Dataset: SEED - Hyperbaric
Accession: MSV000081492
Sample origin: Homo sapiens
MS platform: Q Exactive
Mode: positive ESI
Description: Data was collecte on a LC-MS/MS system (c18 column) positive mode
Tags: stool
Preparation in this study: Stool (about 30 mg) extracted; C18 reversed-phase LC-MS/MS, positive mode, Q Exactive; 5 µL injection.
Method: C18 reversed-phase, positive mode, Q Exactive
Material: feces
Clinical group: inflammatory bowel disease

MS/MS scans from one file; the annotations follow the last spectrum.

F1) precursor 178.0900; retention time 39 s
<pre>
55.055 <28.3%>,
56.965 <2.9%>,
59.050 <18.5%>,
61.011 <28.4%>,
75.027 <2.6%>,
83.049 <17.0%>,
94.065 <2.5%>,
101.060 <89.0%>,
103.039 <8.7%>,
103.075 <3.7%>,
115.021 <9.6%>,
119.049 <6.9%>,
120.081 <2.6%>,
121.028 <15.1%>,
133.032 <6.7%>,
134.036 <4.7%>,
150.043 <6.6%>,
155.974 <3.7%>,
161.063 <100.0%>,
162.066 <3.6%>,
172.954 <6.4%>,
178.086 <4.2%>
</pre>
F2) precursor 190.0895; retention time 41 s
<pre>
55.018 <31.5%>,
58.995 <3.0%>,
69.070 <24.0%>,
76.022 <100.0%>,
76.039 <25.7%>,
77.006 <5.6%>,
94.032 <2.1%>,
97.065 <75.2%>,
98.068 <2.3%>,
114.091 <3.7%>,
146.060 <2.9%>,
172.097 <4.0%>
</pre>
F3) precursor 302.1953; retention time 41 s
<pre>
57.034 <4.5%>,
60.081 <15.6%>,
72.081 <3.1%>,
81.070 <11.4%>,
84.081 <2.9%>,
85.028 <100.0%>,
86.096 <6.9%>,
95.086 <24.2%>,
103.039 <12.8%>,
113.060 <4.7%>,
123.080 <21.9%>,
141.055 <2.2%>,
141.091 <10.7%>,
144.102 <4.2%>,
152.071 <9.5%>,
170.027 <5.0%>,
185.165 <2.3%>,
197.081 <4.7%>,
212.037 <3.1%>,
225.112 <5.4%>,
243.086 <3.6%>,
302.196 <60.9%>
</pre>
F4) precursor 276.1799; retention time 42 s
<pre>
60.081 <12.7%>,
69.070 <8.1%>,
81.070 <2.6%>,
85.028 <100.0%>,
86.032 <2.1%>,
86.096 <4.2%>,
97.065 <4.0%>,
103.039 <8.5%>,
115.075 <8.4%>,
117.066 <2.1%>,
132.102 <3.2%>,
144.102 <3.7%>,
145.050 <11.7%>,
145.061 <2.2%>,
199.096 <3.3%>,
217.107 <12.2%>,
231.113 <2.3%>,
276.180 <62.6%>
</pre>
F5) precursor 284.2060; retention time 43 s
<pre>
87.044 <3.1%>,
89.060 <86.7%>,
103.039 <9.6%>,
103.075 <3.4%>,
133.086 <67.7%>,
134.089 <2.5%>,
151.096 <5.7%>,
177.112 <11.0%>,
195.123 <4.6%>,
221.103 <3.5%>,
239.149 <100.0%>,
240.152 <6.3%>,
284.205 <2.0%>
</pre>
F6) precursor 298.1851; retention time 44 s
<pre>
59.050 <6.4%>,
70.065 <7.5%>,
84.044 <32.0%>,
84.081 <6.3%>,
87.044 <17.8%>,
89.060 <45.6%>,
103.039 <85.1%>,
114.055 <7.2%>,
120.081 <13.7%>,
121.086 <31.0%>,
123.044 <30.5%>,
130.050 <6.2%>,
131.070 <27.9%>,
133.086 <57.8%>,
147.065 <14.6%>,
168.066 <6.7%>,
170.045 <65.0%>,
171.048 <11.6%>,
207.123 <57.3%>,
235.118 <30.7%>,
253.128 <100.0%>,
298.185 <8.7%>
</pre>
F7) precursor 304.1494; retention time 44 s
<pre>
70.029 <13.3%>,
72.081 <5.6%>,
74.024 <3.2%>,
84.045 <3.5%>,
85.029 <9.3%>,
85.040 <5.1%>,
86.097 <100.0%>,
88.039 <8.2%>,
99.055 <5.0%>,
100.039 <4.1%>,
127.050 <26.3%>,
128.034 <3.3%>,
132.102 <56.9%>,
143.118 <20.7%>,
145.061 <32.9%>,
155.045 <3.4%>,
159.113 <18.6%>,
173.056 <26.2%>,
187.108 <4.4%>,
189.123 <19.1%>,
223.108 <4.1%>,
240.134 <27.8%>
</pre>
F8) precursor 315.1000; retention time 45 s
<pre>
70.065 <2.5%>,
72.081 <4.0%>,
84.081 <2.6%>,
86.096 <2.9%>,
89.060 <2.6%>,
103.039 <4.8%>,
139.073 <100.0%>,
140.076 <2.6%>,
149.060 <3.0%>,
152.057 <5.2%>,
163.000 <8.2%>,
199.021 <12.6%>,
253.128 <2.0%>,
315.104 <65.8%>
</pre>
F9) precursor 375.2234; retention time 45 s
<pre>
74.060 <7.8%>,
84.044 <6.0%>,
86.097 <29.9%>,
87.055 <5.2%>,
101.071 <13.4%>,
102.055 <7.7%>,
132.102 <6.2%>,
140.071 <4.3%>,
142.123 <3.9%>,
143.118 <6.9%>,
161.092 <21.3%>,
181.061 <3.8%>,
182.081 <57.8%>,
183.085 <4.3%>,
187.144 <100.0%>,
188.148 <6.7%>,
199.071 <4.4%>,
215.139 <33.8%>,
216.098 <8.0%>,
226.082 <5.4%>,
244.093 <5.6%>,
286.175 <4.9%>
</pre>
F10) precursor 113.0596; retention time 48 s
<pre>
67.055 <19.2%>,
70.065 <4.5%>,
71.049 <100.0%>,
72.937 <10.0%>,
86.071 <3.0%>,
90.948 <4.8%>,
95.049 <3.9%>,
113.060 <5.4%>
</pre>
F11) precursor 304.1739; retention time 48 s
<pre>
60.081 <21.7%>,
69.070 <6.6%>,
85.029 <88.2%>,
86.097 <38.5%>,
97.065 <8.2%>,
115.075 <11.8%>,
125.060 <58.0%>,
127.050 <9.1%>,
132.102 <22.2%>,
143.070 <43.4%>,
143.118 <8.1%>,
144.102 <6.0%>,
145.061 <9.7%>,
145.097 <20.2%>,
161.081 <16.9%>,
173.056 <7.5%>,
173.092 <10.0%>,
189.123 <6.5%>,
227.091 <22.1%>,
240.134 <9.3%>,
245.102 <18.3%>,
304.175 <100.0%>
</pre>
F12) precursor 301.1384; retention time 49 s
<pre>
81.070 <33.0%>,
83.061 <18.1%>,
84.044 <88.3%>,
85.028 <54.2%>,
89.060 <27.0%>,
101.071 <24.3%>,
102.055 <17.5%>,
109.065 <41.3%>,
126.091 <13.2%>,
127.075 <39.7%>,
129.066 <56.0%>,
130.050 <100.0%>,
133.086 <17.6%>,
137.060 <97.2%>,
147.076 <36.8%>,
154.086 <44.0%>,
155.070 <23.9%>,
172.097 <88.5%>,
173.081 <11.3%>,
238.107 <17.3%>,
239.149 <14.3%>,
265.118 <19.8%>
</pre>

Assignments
F1 (178.0900): Ion formula C7H16NO2S+; adduct and structure open.
Fragment ions: m/z 161.063 C7H13O2S+ loss of NH3 | m/z 133.032 C5H9O2S+ loss of C2H7N | m/z 115.021 C5H7OS+ loss of C2H9NO | m/z 101.060 C5H9O2+ loss of C2H7NS | m/z 83.049 C5H7O+ loss of C2H9NOS | m/z 61.011 C2H5S+ loss of C5H11NO2 | m/z 59.050 C3H7O+ loss of C4H9NOS | m/z 55.055 C4H7+ loss of C3H9NO2S
F2 (190.0895): Tentative composition C8H16NO2S+.
Fragment ions: m/z 97.065 C6H9O+ loss of C2H7NOS | m/z 77.006 C2H5OS+ loss of C6H11NO | m/z 76.039 C2H6NO2+ loss of C6H10S | m/z 76.022 C2H6NS+ loss of C6H10O2 | m/z 69.070 C5H9+ loss of C3H7NO2S | m/z 55.018 C3H3O+ loss of C5H13NOS
F3 (302.1953): Level 3: CAR 8:1;O | C15H27NO5 | [M+H]+.
Fragment ions: m/z 302.196 precursor | m/z 225.112 C12H17O4+ loss of C3H11NO | m/z 152.071 C8H10NO2+ loss of C7H18O3 | m/z 144.102 C7H14NO2+ loss of C8H14O3 | m/z 141.091 C8H13O2+ loss of C7H15NO3 | m/z 123.080 C8H11O+ loss of C7H17NO4 | m/z 113.060 C6H9O2+ loss of C9H19NO3 | m/z 103.039 C4H7O3+ loss of C11H21NO2 | m/z 95.086 C7H11+ | m/z 86.096 C5H12N+ | m/z 85.028 C4H5O2+ | m/z 81.070 C6H9+ | m/z 60.081 C3H10N+ | m/z 57.034 C3H5O+
F4 (276.1799): acylcarnitine; CAR 6:0;O; C13H25NO5; [M+H]+.
Fragment ions: m/z 276.180 precursor | m/z 217.107 C10H17O5+ loss of C3H9N | m/z 145.050 C6H9O4+ loss of C7H17NO | m/z 115.075 C6H11O2+ loss of C7H15NO3 | m/z 103.039 C4H7O3+ loss of C9H19NO2 | m/z 97.065 C6H9O+ loss of C7H17NO4 | m/z 86.096 C5H12N+ loss of C8H14O5 | m/z 85.028 C4H5O2+ loss of C9H21NO3 | m/z 69.070 C5H9+ | m/z 60.081 C3H10N+
F5 (284.2060): Ion C12H30NO6+, likely [M+NH4]+ of C12H26O6; structure open.
Structure candidates for C12H26O6 [M+NH4]+, most likely first: 54% 3,6,9,12,15-Pentaoxaheptadecan-1-ol, CCOCCOCCOCCOCCOCCO | 46% other
Fragment ions: m/z 284.205 precursor | m/z 239.149 C10H23O6+ loss of C2H7N | m/z 195.123 C8H19O5+ loss of C4H11NO | m/z 151.096 C6H15O4+ loss of C6H15NO2 | m/z 133.086 C6H13O3+ loss of C6H17NO3 | m/z 103.039 C4H7O3+ loss of C8H23NO3 | m/z 89.060 C4H9O2+ loss of C8H21NO4
F6 (298.1851): Ion formula C12H28NO7+; adduct and structure open.
Fragment ions: m/z 298.185 precursor | m/z 253.128 C10H21O7+ loss of C2H7N | m/z 235.118 C10H19O6+ loss of C2H9NO | m/z 207.123 C9H19O5+ loss of C3H9NO2 | m/z 147.065 C6H11O4+ loss of C6H17NO3 | m/z 133.086 C6H13O3+ loss of C6H15NO4 | m/z 131.070 C6H11O3+ loss of C6H17NO4 | m/z 123.044 C7H7O2+ loss of C5H21NO5 | m/z 121.086 C5H13O3+ loss of C7H15NO4 | m/z 103.039 C4H7O3+ loss of C8H21NO4 | m/z 89.060 C4H9O2+ | m/z 87.044 C4H7O2+ | m/z 59.050 C3H7O+
F7 (304.1494): Ion C12H22N3O6+, likely [M+H]+ of C12H21N3O6; structure open.
Structure candidates for C12H21N3O6 [M+H]+, most likely first: 16% Asp-Gly-Leu, CC(C)CC(NC(=O)CNC(=O)C(N)CC(=O)O)C(=O)O | 9% Asp-Gly-Ile, CCC(C)C(NC(=O)CNC(=O)C(N)CC(=O)O)C(=O)O | 75% other
Fragment ions: m/z 240.134 C11H18N3O3+ loss of CH2O2 + H2O | m/z 223.108 C11H15N2O3+ loss of CH7NO3 | m/z 189.123 C8H17N2O3+ loss of C4H5NO3 | m/z 187.108 C8H15N2O3+ loss of C4H7NO3 | m/z 173.056 C6H9N2O4+ loss of C6H13NO2 | m/z 159.113 C7H15N2O2+ loss of C5H7NO4 | m/z 145.061 C5H9N2O3+ loss of C7H13NO3 | m/z 143.118 C7H15N2O+ loss of C5H7NO5 | m/z 132.102 C6H14NO2+ loss of C6H8N2O4 | m/z 127.050 C5H7N2O2+ loss of C7H15NO4 | m/z 100.039 C4H6NO2+ | m/z 99.055 C4H7N2O+ | m/z 88.039 C3H6NO2+ | m/z 86.097 C5H12N+ | m/z 85.040 C3H5N2O+ | m/z 85.029 C4H5O2+ | m/z 72.081 C4H10N+ | m/z 70.029 C3H4NO+
F8 (315.1000): No annotation.
F9 (375.2234): Ion C16H31N4O6+, likely [M+H]+ of C16H30N4O6; structure open.
Structure candidates for C16H30N4O6 [M+H]+, most likely first: 12% CC(C)CC(NC(=O)C(N)C(C)O)C(=O)NC(C)C(=O)NC(C)C(=O)O (in silico) | 3% CCC(C)C(NC(=O)C(N)C(C)O)C(=O)NC(C)C(=O)NC(C)C(=O)O (in silico) | 85% other
Fragment ions: m/z 286.175 C13H24N3O4+ loss of C3H7NO2 | m/z 244.093 C9H14N3O5+ loss of C7H17NO | m/z 216.098 C8H14N3O4+ loss of C8H17NO2 | m/z 215.139 C10H19N2O3+ loss of C6H12N2O3 | m/z 199.071 C8H11N2O4+ loss of C8H20N2O2 | m/z 187.144 C9H19N2O2+ loss of C7H12N2O4 | m/z 182.081 C9H12NO3+ loss of C7H19N3O3 | m/z 161.092 C6H13N2O3+ | m/z 143.118 C7H15N2O+ | m/z 140.071 C7H10NO2+ | m/z 132.102 C6H14NO2+ | m/z 102.055 C4H8NO2+ | m/z 101.071 C4H9N2O+ | m/z 87.055 C3H7N2O+ | m/z 86.097 C5H12N+ | m/z 84.044 C4H6NO+ | m/z 74.060 C3H8NO+
F10 (113.0596): Ion formula C6H9O2+; adduct and structure open. Possibly formed in the source.
Fragment ions: m/z 113.060 precursor | m/z 71.049 C4H7O+ loss of C2H2O | m/z 67.055 C5H7+ loss of CH2O2
F11 (304.1739): CAR 7:1;O2, C14H25NO6, [M+H]+; acylcarnitine by its class-specific fragments.
Fragment ions: m/z 304.175 precursor | m/z 245.102 C11H17O6+ loss of C3H9N | m/z 227.091 C11H15O5+ loss of C3H11NO | m/z 161.081 C7H13O4+ loss of C7H13NO2 | m/z 144.102 C7H14NO2+ loss of C7H12O4 | m/z 143.070 C7H11O3+ loss of C7H15NO3 | m/z 132.102 C6H14NO2+ loss of C8H12O4 | m/z 125.060 C7H9O2+ loss of C7H17NO4 | m/z 115.075 C6H11O2+ loss of C8H15NO4 | m/z 97.065 C6H9O+ | m/z 86.097 C5H12N+ | m/z 85.029 C4H5O2+ | m/z 69.070 C5H9+ | m/z 60.081 C3H10N+
F12 (301.1384): Ion C13H21N2O6+, likely [M+H]+ of C13H20N2O6; structure open. Likely class: Carboxylic acids and derivatives.
Fragment ions: m/z 265.118 C13H17N2O4+ loss of 2 H2O | m/z 238.107 C12H16NO4+ loss of CH5NO2 | m/z 173.081 C8H13O4+ loss of C5H8N2O2 | m/z 172.097 C8H14NO3+ loss of C5H7NO3 | m/z 155.070 C8H11O3+ loss of C5H10N2O3 | m/z 154.086 C8H12NO2+ loss of C5H9NO4 | m/z 147.076 C5H11N2O3+ loss of C8H10O3 | m/z 137.060 C8H9O2+ loss of C5H12N2O4 | m/z 133.086 C6H13O3+ loss of C7H8N2O3 | m/z 130.050 C5H8NO3+ loss of C8H13NO3 | m/z 129.066 C5H9N2O2+ loss of C8H12O4 | m/z 127.075 C7H11O2+ loss of C6H10N2O4 | m/z 126.091 C7H12NO+ loss of C6H9NO5 | m/z 109.065 C7H9O+ loss of C6H12N2O5 | m/z 102.055 C4H8NO2+ loss of C9H13NO4 | m/z 101.071 C4H9N2O+ | m/z 89.060 C4H9O2+ | m/z 85.028 C4H5O2+ | m/z 84.044 C4H6NO+ | m/z 83.061 C4H7N2+ | m/z 81.070 C6H9+
